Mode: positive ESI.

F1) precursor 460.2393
> 81.0336 ... 21 = C5H5O+
> 83.0494 ... 26 = C5H7O+
> 87.0442 ... 100 = C4H7O2+
> 89.0598 ... 93 = C4H9O2+
> 95.0492 ... 20 = C6H7O+
> 99.0441 ... 35 = C5H7O2+
> 103.0391 ... 68 = C4H7O3+
> 109.0285 ... 28 = C6H5O2+
> 111.0441 ... 78 = C6H7O2+
> 113.0598 ... 23 = C6H9O2+
> 127.0392 ... 22 = C6H7O3+
> 131.0704 ... 29 = C6H11O3+
> 133.0860 ... 57 = C6H13O3+
> 141.0546 ... 22 = C7H9O3+
> 151.0965 ... 24 = C6H15O4+
> 153.0548 ... 32 = C8H9O3+
> 155.0704 ... 30 = C8H11O3+
> 171.0656 ... 22 = C8H11O4+
> 175.0968 ... 34 = C8H15O4+
> 195.1229 ... 22 = C8H19O5+
> 361.0913 ... 20
> 361.1288 ... 23
> 379.1020 ... 24
> 389.1258 ... 21
> 407.0959 ... 29
> 407.1359 ... 31
> 425.1068 ... 28
> 443.2124 ... 21 = C18H35O12+ (loss of NH3)
Ion C18H38NO12+, likely [M+NH4]+ of C18H34O12; structure open. Estimated probability 0.97. RT = 3.2 min

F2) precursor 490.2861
> 81.0337 ... 19 = C5H5O+
> 83.0493 ... 24 = C5H7O+
> 85.0286 ... 5 = C4H5O2+
> 87.0442 ... 47 = C4H7O2+
> 89.0598 ... 100 = C4H9O2+
> 95.0492 ... 22 = C6H7O+
> 99.0441 ... 33 = C5H7O2+
> 107.0703 ... 5 = C4H11O3+
> 109.0650 ... 6 = C7H9O+
> 111.0441 ... 75 = C6H7O2+
> 113.0597 ... 23 = C6H9O2+
> 125.0598 ... 7 = C7H9O2+
> 127.0755 ... 8 = C7H11O2+
> 129.0547 ... 14 = C6H9O3+
> 131.0703 ... 9 = C6H11O3+
> 133.0860 ... 72 = C6H13O3+
> 137.0598 ... 20 = C8H9O2+
> 151.0967 ... 11 = C6H15O4+
> 155.0704 ... 72 = C8H11O3+
> 173.0812 ... 9 = C8H13O4+
> 177.1122 ... 11 = C8H17O4+
> 195.1229 ... 19 = C8H19O5+
> 199.0965 ... 30 = C10H15O4+
> 217.1063 ... 6 = C10H17O5+
> 239.1488 ... 10 = C10H23O6+
> 243.1229 ... 14 = C12H19O5+
> 287.1499 ... 5
> 473.2598 ... 34 = C20H41O12+ (loss of NH3)
Ion C20H44NO12+, likely [M+NH4]+ of C20H40O12; structure open. Estimated probability 0.97. RT = 3.2 min

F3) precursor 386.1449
> 83.0494 ... 20 = C5H7O+
> 87.0442 ... 40 = C4H7O2+
> 89.0598 ... 33 = C4H9O2+
> 95.0492 ... 35 = C6H7O+
> 99.0441 ... 25 = C5H7O2+
> 111.0441 ... 43 = C6H7O2+
> 113.0597 ... 30 = C6H9O2+
> 117.0548 ... 37 = C5H9O3+
> 131.0705 ... 21 = C6H11O3+
> 133.0860 ... 23 = C6H13O3+
> 215.1070 ... 22 = C14H15O2+
> 231.1019 ... 22 = C14H15O3+
> 243.1020 ... 21 = C15H15O3+
> 259.0969 ... 35 = C15H15O4+
> 277.1079 ... 23 = C15H17O5+
> 287.0921 ... 38 = C16H15O5+ (loss of CH9NO4)
> 287.1284 ... 34
> 305.1027 ... 64 = C16H17O6+ (loss of CH7NO3)
> 305.1389 ... 30
> 315.0864 ... 19 = C17H15O6+ (loss of H9NO3)
> 315.1232 ... 29
> 323.1136 ... 44 = C16H19O7+ (loss of CH5NO2)
> 333.0974 ... 65 = C17H17O7+ (loss of 2 H2O + NH3)
> 333.1343 ... 55
> 351.1081 ... 100 = C17H19O8+ (loss of H2O + NH3)
> 351.1452 ... 70
> 368.1336 ... 28 = C17H22NO8+ (loss of H2O)
> 369.1198 ... 57
Composition C17H24NO9+; not identified further. Estimated probability 1.00. RT = 3.2 min

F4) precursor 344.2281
> 87.0442 ... 5 = C4H7O2+
> 89.0598 ... 100 = C4H9O2+
> 133.0860 ... 72 = C6H13O3+
> 177.1122 ... 15 = C8H17O4+
> 309.0984 ... 5
> 327.2015 ... 32 = C14H31O8+ (loss of NH3)
[M+NH4]+ of C14H30O8: heptaethylene glycol, OCCOCCOCCOCCOCCOCCOCCO, or an isomer much like it. Estimated probability 0.90. RT = 3.2 min.
Structure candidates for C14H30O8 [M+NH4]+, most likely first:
  heptaethylene glycol, OCCOCCOCCOCCOCCOCCOCCO 15%
  something else 85%

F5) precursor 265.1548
> 105.0701 ... 1 = C8H9+
> 107.0857 ... 1 = C8H11+
> 117.0695 ... 1 = C9H9+
> 118.0654 ... 2 = C8H8N+
> 124.0758 ... 3 = C7H10NO+
> 126.0915 ... 2 = C7H12NO+
> 131.0860 ... 1 = C10H11+
> 132.0809 ... 1 = C9H10N+
> 140.0709 ... 1 = C7H10NO2+
> 142.0866 ... 3 = C7H12NO2+
> 159.0808 ... 1 = C11H11O+
> 160.0755 ... 1 = C10H10NO+
> 162.0914 ... 2 = C10H12NO+
> 173.0960 ... 1 = C12H13O+ (loss of C2H8N2O2)
> 176.1068 ... 1 = C11H14NO+ (loss of C3H7NO2)
> 177.0896 ... 1
> 204.1023 ... 1 = C12H14NO2+ (loss of C2H7NO)
> 205.0976 ... 1 = C11H13N2O2+ (loss of C3H8O)
> 206.0815 ... 1 = C11H12NO3+ (loss of C3H9N)
> 219.1138 ... 2 = C12H15N2O2+ (loss of C2H6O)
> 219.1497 ... 25 = C13H19N2O+ (loss of CH2O2)
> 220.0972 ... 2 = C12H14NO3+ (loss of C2H7N)
> 229.1349 ... 6
> 247.1084 ... 5
> 247.1442 ... 12 = C14H19N2O2+ (loss of H2O)
> 248.0905 ... 1
> 248.1287 ... 1 = C14H18NO3+ (loss of NH3)
> 265.1551 ... 100 = C14H21N2O3+ (precursor)
Composition C14H21N2O3+; not identified further. Estimated probability 1.00. RT = 3.2 min

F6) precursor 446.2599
> 83.0493 ... 19 = C5H7O+
> 87.0442 ... 38 = C4H7O2+
> 89.0598 ... 100 = C4H9O2+
> 95.0492 ... 10 = C6H7O+
> 99.0442 ... 25 = C5H7O2+
> 111.0442 ... 60 = C6H7O2+
> 113.0599 ... 11 = C6H9O2+
> 129.0548 ... 28 = C6H9O3+
> 131.0704 ... 7 = C6H11O3+
> 133.0860 ... 70 = C6H13O3+
> 136.0620 ... 11
> 137.0599 ... 7 = C8H9O2+
> 151.0965 ... 14 = C6H15O4+
> 155.0705 ... 24 = C8H11O3+
> 173.0811 ... 8 = C8H13O4+
> 177.1123 ... 14 = C8H17O4+
> 195.1229 ... 25 = C8H19O5+
> 199.0966 ... 11 = C10H15O4+
> 239.1490 ... 13 = C10H23O6+
> 243.1216 ... 9
> 301.1074 ... 9
> 329.1027 ... 9
> 347.1132 ... 16
> 365.1245 ... 14
> 375.1085 ... 11
> 393.1181 ... 21
> 411.1301 ... 16
> 429.2330 ... 32 = C18H37O11+ (loss of NH3)
Ion C18H40NO11+, likely [M+NH4]+ of C18H36O11; structure open. Estimated probability 0.98. RT = 3.2 min

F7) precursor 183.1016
> 79.0544 ... 5 = C6H7+
> 81.0701 ... 14 = C6H9+
> 83.0493 ... 5 = C5H7O+
> 85.0649 ... 5 = C5H9O+ (loss of C5H6O2)
> 93.0699 ... 28 = C7H9+ (loss of C3H6O3)
> 95.0492 ... 7 = C6H7O+ (loss of C4H8O2)
> 95.0855 ... 30 = C7H11+ (loss of C3H4O3)
> 97.0648 ... 27 = C6H9O+ (loss of C4H6O2)
> 99.0441 ... 100 = C5H7O2+ (loss of C5H8O)
> 105.0699 ... 5 = C8H9+ (loss of C2H6O3)
> 109.0648 ... 10 = C7H9O+ (loss of C3H6O2)
> 109.1012 ... 17 = C8H13+ (loss of C2H2O3)
> 113.9638 ... 6
> 119.0856 ... 19 = C9H11+ (loss of CH2O2 + H2O)
> 123.0804 ... 51 = C8H11O+ (loss of C2H4O2)
> 124.0757 ... 5
> 125.0597 ... 65 = C7H9O2+ (loss of C3H6O)
> 127.0754 ... 19 = C7H11O2+ (loss of C3H4O)
> 137.0601 ... 4 = C8H9O2+ (loss of C2H6O)
> 137.0961 ... 54 = C9H13O+ (loss of CH2O2)
> 141.0910 ... 13 = C8H13O2+ (loss of C2H2O)
> 147.0804 ... 21 = C10H11O+ (loss of 2 H2O)
> 155.1067 ... 29 = C9H15O2+ (loss of CO)
> 165.0910 ... 67 = C10H13O2+ (loss of H2O)
> 183.1013 ... 55 = C10H15O3+ (precursor)
Composition C10H15O3+; not identified further. Estimated probability 1.00. RT = 3.2 min

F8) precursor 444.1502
> 87.0442 ... 42 = C4H7O2+
> 89.0598 ... 44 = C4H9O2+
> 99.0441 ... 23 = C5H7O2+
> 111.0441 ... 30 = C6H7O2+
> 133.0859 ... 30 = C6H13O3+
> 153.0546 ... 38 = C8H9O3+
> 227.1074 ... 20 = C15H15O2+
> 243.1012 ... 20 = C15H15O3+
> 255.1018 ... 23 = C16H15O3+
> 299.0918 ... 27 = C17H15O5+
> 299.1281 ... 24 = C18H19O4+
> 301.1076 ... 22 = C17H17O5+
> 317.1025 ... 35 = C17H17O6+
> 327.0861 ... 23 = C18H15O6+
> 327.1230 ... 35
> 335.1136 ... 24 = C17H19O7+
> 345.0972 ... 58 = C18H17O7+ (loss of CH9NO4)
> 345.1345 ... 43
> 363.1076 ... 71 = C18H19O8+ (loss of CH7NO3)
> 363.1455 ... 36
> 373.0916 ... 27 = C19H17O8+ (loss of H9NO3)
> 373.1289 ... 46
> 381.1160 ... 42
> 391.1022 ... 67 = C19H19O9+ (loss of 2 H2O + NH3)
> 391.1401 ... 58
> 409.1133 ... 100 = C19H21O10+ (loss of H2O + NH3)
> 409.1546 ... 43
> 427.1163 ... 32
Ion C19H26NO11+, likely [M+NH4]+ of C19H22O11; structure open. Estimated probability 0.95. RT = 3.2 min

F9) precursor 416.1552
> 87.0441 ... 20 = C4H7O2+
> 89.0598 ... 31 = C4H9O2+
> 99.0442 ... 20 = C5H7O2+
> 133.0861 ... 20 = C6H13O3+
> 227.1073 ... 18 = C15H15O2+
> 229.0865 ... 19
> 243.1019 ... 24 = C15H15O3+
> 245.1179 ... 17 = C15H17O3+
> 271.0967 ... 27 = C16H15O4+
> 273.1123 ... 21 = C16H17O4+
> 275.0917 ... 19 = C15H15O5+
> 289.1072 ... 34 = C16H17O5+
> 299.0916 ... 21 = C17H15O5+
> 299.1281 ... 21
> 307.1180 ... 21 = C16H19O6+
> 317.1023 ... 53 = C17H17O6+ (loss of CH9NO4)
> 317.1388 ... 28
> 321.0977 ... 18 = C16H17O7+ (loss of C2H9NO3)
> 335.1132 ... 67 = C17H19O7+ (loss of CH7NO3)
> 335.1492 ... 20
> 345.0969 ... 36 = C18H17O7+ (loss of H9NO3)
> 345.1341 ... 30
> 353.1237 ... 39 = C17H21O8+ (loss of CH5NO2)
> 363.1074 ... 79 = C18H19O8+ (loss of 2 H2O + NH3)
> 363.1453 ... 41
> 381.1184 ... 100 = C18H21O9+ (loss of H2O + NH3)
> 381.1565 ... 25
> 399.1269 ... 41
Ion C18H26NO10+, likely [M+NH4]+ of C18H22O10; structure open. Estimated probability 0.96. RT = 3.2 min

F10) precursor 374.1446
> 87.0442 ... 28 = C4H7O2+
> 89.0598 ... 53 = C4H9O2+
> 133.0860 ... 35 = C6H13O3+
> 201.0912 ... 17 = C13H13O2+
> 203.1065 ... 18 = C13H15O2+
> 205.0853 ... 18 = C12H13O3+
> 219.1012 ... 18 = C13H15O3+
> 229.0863 ... 17 = C14H13O3+
> 229.1220 ... 15 = C15H17O2+
> 231.1019 ... 19 = C14H15O3+
> 233.0809 ... 18 = C13H13O4+
> 247.0968 ... 31 = C14H15O4+
> 257.0809 ... 16 = C15H13O4+
> 265.1074 ... 19 = C14H17O5+
> 275.0917 ... 41 = C15H15O5+ (loss of CH9NO4)
> 275.1274 ... 24
> 279.0868 ... 15 = C14H15O6+ (loss of C2H9NO3)
> 293.1023 ... 59 = C15H17O6+ (loss of CH7NO3)
> 293.1384 ... 22
> 303.0866 ... 28 = C16H15O6+ (loss of H9NO3)
> 303.1230 ... 28
> 311.1129 ... 40 = C15H19O7+ (loss of CH5NO2)
> 321.0972 ... 68 = C16H17O7+ (loss of 2 H2O + NH3)
> 321.1338 ... 39
> 339.1078 ... 100 = C16H19O8+ (loss of H2O + NH3)
> 339.1443 ... 31
> 357.1167 ... 39
> 357.2122 ... 21
Ion C16H24NO9+, likely [M+NH4]+ of C16H20O9; structure open. Estimated probability 0.98. RT = 3.3 min

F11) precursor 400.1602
> 87.0442 ... 17 = C4H7O2+
> 89.0597 ... 16 = C4H9O2+
> 95.0491 ... 16 = C6H7O+
> 111.0441 ... 14 = C6H7O2+
> 213.0916 ... 16 = C14H13O2+
> 229.1225 ... 15 = C15H17O2+
> 231.1016 ... 16 = C14H15O3+
> 255.1020 ... 20 = C16H15O3+
> 257.1176 ... 17 = C16H17O3+
> 259.0967 ... 18 = C15H15O4+
> 273.1124 ... 32 = C16H17O4+
> 283.0968 ... 15 = C17H15O4+
> 287.0921 ... 14 = C16H15O5+
> 291.1233 ... 15 = C16H19O5+
> 301.1075 ... 45 = C17H17O5+ (loss of CH9NO4)
> 301.1439 ... 19
> 319.0814 ... 25 = C16H15O7+ (loss of C2H11NO2)
> 319.1181 ... 58 = C17H19O6+ (loss of CH7NO3)
> 329.1022 ... 22 = C18H17O6+ (loss of H9NO3)
> 329.1387 ... 20
> 337.0919 ... 19 = C16H17O8+ (loss of C2H9NO)
> 337.1295 ... 34 = C17H21O7+ (loss of CH5NO2)
> 347.1129 ... 68 = C18H19O7+ (loss of 2 H2O + NH3)
> 347.1502 ... 24
> 365.0859 ... 29
> 365.1243 ... 100 = C18H21O8+ (loss of H2O + NH3)
> 383.1353 ... 52
> 400.1577 ... 18 = C18H26NO9+ (precursor)
Composition C18H26NO9+; not identified further. Estimated probability 1.00. RT = 3.3 min

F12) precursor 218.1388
> 99.0441 ... 27 = C5H7O2+
> 119.0857 ... 4 = C9H11+ (loss of CH9NO4)
> 123.0805 ... 8 = C8H11O+ (loss of C2H9NO3)
> 125.0598 ... 4 = C7H9O2+ (loss of C3H11NO2)
> 127.0755 ... 7 = C7H11O2+ (loss of C3H9NO2)
> 137.0962 ... 10 = C9H13O+ (loss of CH7NO3)
> 141.0911 ... 5 = C8H13O2+ (loss of C2H7NO2)
> 155.1068 ... 13 = C9H15O2+ (loss of CH5NO2)
> 165.0912 ... 36 = C10H13O2+ (loss of 2 H2O + NH3)
> 183.1017 ... 100 = C10H15O3+ (loss of H2O + NH3)
Ion C10H20NO4+, likely [M+NH4]+ of C10H16O4; structure open. Estimated probability 0.99. RT = 3.3 min.
Structure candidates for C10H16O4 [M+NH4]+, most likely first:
  6,9-dioxo-decanoic acid, CC(=O)CCC(=O)CCCCC(=O)O 12%
  something else 88%

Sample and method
Source given for the study: environmental samples
Acquired on: Q Exactive
Study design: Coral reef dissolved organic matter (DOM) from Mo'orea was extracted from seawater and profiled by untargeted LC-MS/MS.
Method: Q Exactive LC-MS/MS, PPL extract
Material: seawater DOM (PPL extract)
Setting: coral reef, Mo'orea
Data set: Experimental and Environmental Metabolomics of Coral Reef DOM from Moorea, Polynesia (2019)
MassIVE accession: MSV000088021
